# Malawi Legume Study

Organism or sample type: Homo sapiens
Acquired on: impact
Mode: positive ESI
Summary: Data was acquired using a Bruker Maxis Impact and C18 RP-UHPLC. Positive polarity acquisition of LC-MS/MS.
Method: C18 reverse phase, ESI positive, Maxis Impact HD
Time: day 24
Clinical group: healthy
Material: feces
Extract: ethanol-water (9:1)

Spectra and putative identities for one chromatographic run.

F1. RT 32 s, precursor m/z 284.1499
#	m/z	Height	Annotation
1	121.065	46	C8H9O+ (C6H13NO4 lost)
2	122.067	8
3	146.084	6
4	169.096	2
5	266.077	2
6	266.139	100	C14H20NO4+ (H2O lost)
7	267.147	13
8	284.150	20	C14H22NO5+ precursor
Annotation: Ion C14H22NO5+, likely [M+H]+ of C14H21NO5; structure open. Confidence 0.91.

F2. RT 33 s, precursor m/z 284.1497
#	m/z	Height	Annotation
1	121.065	42	C8H9O+ (C6H13NO4 lost)
2	122.068	2
3	146.078	5
4	266.139	100	C14H20NO4+ (H2O lost)
5	267.143	17
6	284.151	25	C14H22NO5+ precursor
Annotation: Ion C14H22NO5+, likely [M+H]+ of C14H21NO5; structure open. Confidence 0.91.

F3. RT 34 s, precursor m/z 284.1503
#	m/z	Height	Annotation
1	121.065	54	C8H9O+ (C6H13NO4 lost)
2	122.069	7
3	146.082	7	C6H12NO3+ (C8H10O2 lost)
4	266.140	100	C14H20NO4+ (H2O lost)
5	267.143	19
6	284.149	28	C14H22NO5+ precursor
Annotation: Ion C14H22NO5+, likely [M+H]+ of C14H21NO5; structure open. Confidence 0.91.

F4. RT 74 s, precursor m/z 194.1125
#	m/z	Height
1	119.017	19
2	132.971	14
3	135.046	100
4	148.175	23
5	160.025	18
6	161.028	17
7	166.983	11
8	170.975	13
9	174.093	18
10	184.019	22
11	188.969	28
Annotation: Not annotated.

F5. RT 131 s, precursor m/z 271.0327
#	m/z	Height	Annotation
1	92.049	11	C6H6N+ (*c1ccc(N)cc1)
2	108.044	15	C6H6NO+ (C3H5N3OS2 lost)
3	116.028	6	C3H6N3S+ (C6H5NO2S lost)
4	156.012	100	C6H6NO2S+ (*S(=O)(=O)c1ccc(N)cc1)
5	157.015	9
6	158.009	4	C6H8NS2+ (C3H3N3O2 lost)
7	271.032	51	C9H11N4O2S2+ precursor
Annotation: Neutral formula C9H10N4O2S2 ([M+H]+); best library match sulfamethizole, SMILES Cc1nnc(NS(=O)(=O)c2ccc(N)cc2)s1.

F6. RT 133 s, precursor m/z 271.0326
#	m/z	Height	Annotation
1	92.049	12	C6H6N+ (*c1ccc(N)cc1)
2	108.044	14	C6H6NO+ (C3H5N3OS2 lost)
3	116.028	4	C3H6N3S+ (C6H5NO2S lost)
4	156.012	100	C6H6NO2S+ (*S(=O)(=O)c1ccc(N)cc1)
5	157.013	7
6	158.010	2	C6H8NS2+ (C3H3N3O2 lost)
7	271.032	51	C9H11N4O2S2+ precursor
Annotation: [M+H]+, C9H10N4O2S2, Cc1nnc(NS(=O)(=O)c2ccc(N)cc2)s1, sulfamethizole [level 2]

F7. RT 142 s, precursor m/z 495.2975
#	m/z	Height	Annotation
1	112.110	2
2	155.119	2
3	172.148	1
4	213.097	2
5	225.093	11	C15H13O2+
6	226.092	3
7	229.206	2
8	251.068	1
9	253.086	3	C16H13O3+
10	271.094	3
11	350.138	1	C21H20NO4+ (C7H19N3 lost)
12	368.185	1	C22H26NO4+ (C6H13N3 lost)
13	369.190	2	C20H25N4O3+ (C8H14O lost)
14	421.207	2
15	424.218	1
16	452.251	2	C26H34N3O4+ (C2H5N lost)
17	466.269	6	C27H36N3O4+ (CH3N lost)
18	467.277	3
19	478.275	2
20	479.280	2
21	493.280	5
22	495.297	100	C28H39N4O4+ precursor
Annotation: Ion C28H39N4O4+, likely [M+H]+ of C28H38N4O4; structure open. Confidence 0.94.
Possible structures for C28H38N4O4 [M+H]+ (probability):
  O=C1CC(c2ccc(O)cc2)NCCCNCCCCN(C(=O)C=Cc2ccc(O)cc2)CCCN1 0.09
  O=C1CC2NCCCNCCCCN(CCCN1)C(=O)CCc1ccc(O)c(c1)Oc1ccc2cc1 (in silico) 0.09
  other 0.82

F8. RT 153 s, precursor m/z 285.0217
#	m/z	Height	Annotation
1	92.049	13	C6H6N+ (C4H4ClN3O2S lost)
2	108.043	5
3	130.982	2
4	156.012	100	C6H6NO2S+ (C4H4ClN3 lost)
5	157.008	3
6	285.024	49
Annotation: Level 3: C10H9ClN4O2S | [M+H]+ | Sulfachloropyridazine or isomer | Nc1ccc(S(=O)(=O)Nc2ccc(Cl)nn2)cc1
